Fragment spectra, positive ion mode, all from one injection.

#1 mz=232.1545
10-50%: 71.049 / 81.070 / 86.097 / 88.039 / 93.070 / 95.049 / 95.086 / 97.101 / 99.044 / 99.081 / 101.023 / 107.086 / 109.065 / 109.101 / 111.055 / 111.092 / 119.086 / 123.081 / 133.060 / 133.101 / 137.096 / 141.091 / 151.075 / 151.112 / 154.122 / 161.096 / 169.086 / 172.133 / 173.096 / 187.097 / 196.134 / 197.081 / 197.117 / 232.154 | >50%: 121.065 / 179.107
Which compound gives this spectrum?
Composition C11H22NO4+; not identified further. Confidence 0.99. RT = 1.7 min.
Peak assignments: 232.154 = C11H22NO4+ precursor | 197.117 = C11H17O3+ (loss of H2O + NH3) | 196.134 = C11H18NO2+ (loss of 2 H2O) | 187.097 = C9H15O4+ (loss of C2H7N) | 179.107 = C11H15O2+ (loss of 2 H2O + NH3) | 172.133 = C9H18NO2+ (loss of C2H4O2) | 169.086 = C9H13O3+ (loss of C2H9NO) | 161.096 = C11H13O+ (loss of H9NO3) | 154.122 = C9H16NO+ (loss of C2H6O3) | 151.112 = C10H15O+ (loss of CH7NO3) | 151.075 = C9H11O2+ (loss of C2H11NO2) | 141.091 = C8H13O2+ (loss of C3H9NO2) | 137.096 = C9H13O+ (loss of C2H9NO3) | 133.101 = C10H13+ (loss of CH9NO4) | 123.081 = C8H11O+ | 121.065 = C8H9O+ | 119.086 = C9H11+ | 109.101 = C8H13+ | 109.065 = C7H9O+ | 107.086 = C8H11+ | 101.023 = C4H5O3+ | 99.081 = C6H11O+ | 99.044 = C5H7O2+ | 97.101 = C7H13+ | 95.086 = C7H11+ | 95.049 = C6H7O+ | 93.070 = C7H9+ | 81.070 = C6H9+ | 71.049 = C4H7O+

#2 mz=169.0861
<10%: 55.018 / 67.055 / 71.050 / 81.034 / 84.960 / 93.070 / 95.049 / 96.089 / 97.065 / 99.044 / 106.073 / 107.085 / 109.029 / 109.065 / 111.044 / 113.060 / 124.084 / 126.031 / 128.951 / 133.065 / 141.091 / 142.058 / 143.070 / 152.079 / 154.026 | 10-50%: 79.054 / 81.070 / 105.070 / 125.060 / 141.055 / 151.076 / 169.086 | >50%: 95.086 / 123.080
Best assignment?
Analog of Terrein (CCCC1CC(=O)C(=O)C1=O); mass difference +14.0157, +CH2. So [M+H]+ of C9H12O3. The scaffold is a hypothesis. May be an in-source fragment of scan 1. RT = 1.7 min.
Peak assignments: 169.086 = C9H13O3+ precursor | 151.076 = C9H11O2+ (loss of H2O) | 141.091 = C8H13O2+ (loss of CO) | 133.065 = C9H9O+ (loss of 2 H2O) | 125.060 = C7H9O2+ (loss of C2H4O) | 123.080 = C8H11O+ (loss of CH2O2) | 111.044 = C6H7O2+ (loss of C3H6O) | 109.065 = C7H9O+ (loss of C2H4O2) | 109.029 = C6H5O2+ (loss of C3H8O) | 107.085 = C8H11+ (loss of CH2O3) | 105.070 = C8H9+ (loss of CH2O2 + H2O) | 99.044 = C5H7O2+ (loss of C4H6O) | 97.065 = C6H9O+ (loss of C3H4O2) | 95.086 = C7H11+ (loss of C2H2O3) | 95.049 = C6H7O+ (loss of C3H6O2) | 93.070 = C7H9+ (loss of C2H4O3) | 81.070 = C6H9+ (loss of C3H4O3) | 81.034 = C5H5O+ (loss of C4H8O2) | 79.054 = C6H7+ (loss of C3H6O3) | 71.050 = C4H7O+ (loss of C5H6O2) | 67.055 = C5H7+ | 55.018 = C3H3O+

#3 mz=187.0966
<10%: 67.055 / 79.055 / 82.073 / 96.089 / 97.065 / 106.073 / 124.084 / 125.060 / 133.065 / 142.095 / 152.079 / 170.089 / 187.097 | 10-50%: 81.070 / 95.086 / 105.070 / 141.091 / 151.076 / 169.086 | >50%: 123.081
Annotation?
Composition C9H15O4+; not identified further. Confidence 1.00. RT = 1.7 min.
Peak assignments: 187.097 = C9H15O4+ precursor | 169.086 = C9H13O3+ (loss of H2O) | 151.076 = C9H11O2+ (loss of 2 H2O) | 141.091 = C8H13O2+ (loss of CH2O2) | 123.081 = C8H11O+ (loss of CH2O2 + H2O) | 105.070 = C8H9+ (loss of CH6O4) | 95.086 = C7H11+ (loss of C2H4O4) | 81.070 = C6H9+ | 79.055 = C6H7+

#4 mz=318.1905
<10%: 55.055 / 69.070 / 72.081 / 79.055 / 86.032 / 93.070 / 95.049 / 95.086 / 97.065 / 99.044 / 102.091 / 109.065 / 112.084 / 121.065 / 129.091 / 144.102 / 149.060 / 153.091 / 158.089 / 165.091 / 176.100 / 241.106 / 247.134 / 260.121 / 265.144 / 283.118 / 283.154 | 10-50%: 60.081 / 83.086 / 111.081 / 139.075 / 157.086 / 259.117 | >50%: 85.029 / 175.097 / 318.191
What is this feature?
Likely formula C15H27NO6 ([M+H]+, ion C15H28NO6+). Confidence 0.96. RT = 1.7 min.
Peak assignments: 318.191 = C15H28NO6+ precursor | 265.144 = C15H21O4+ (loss of 2 H2O + NH3) | 259.117 = C12H19O6+ (loss of C3H9N) | 241.106 = C12H17O5+ (loss of C3H11NO) | 175.097 = C8H15O4+ | 157.086 = C8H13O3+ | 144.102 = C7H14NO2+ | 139.075 = C8H11O2+ | 129.091 = C7H13O2+ | 121.065 = C8H9O+ | 111.081 = C7H11O+ | 99.044 = C5H7O2+ | 95.086 = C7H11+ | 95.049 = C6H7O+ | 93.070 = C7H9+ | 85.029 = C4H5O2+ | 83.086 = C6H11+ | 60.081 = C3H10N+

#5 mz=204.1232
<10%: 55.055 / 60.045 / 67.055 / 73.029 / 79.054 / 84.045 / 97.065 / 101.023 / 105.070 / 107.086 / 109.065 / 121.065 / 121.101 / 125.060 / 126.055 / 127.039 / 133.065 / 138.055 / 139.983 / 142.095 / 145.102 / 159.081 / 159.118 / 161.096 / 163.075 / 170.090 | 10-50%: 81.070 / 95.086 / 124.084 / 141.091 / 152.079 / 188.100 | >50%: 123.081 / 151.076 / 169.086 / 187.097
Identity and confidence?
Composition C9H18NO4+; not identified further. Confidence 1.00. RT = 1.7 min.
Peak assignments: 187.097 = C9H15O4+ (loss of NH3) | 169.086 = C9H13O3+ (loss of H2O + NH3) | 151.076 = C9H11O2+ (loss of 2 H2O + NH3) | 141.091 = C8H13O2+ (loss of CH5NO2) | 123.081 = C8H11O+ (loss of CH7NO3) | 105.070 = C8H9+ (loss of CH9NO4) | 95.086 = C7H11+ | 81.070 = C6H9+ | 79.054 = C6H7+

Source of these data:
Sample origin: Homo sapiens
Mass spectrometer: Q Exactive
Time: day 6
Method: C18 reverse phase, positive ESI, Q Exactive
Material: feces
Extract: ethanol-water (9:1)
Keywords: SEED, untargeted metabolomics, fecal
Repository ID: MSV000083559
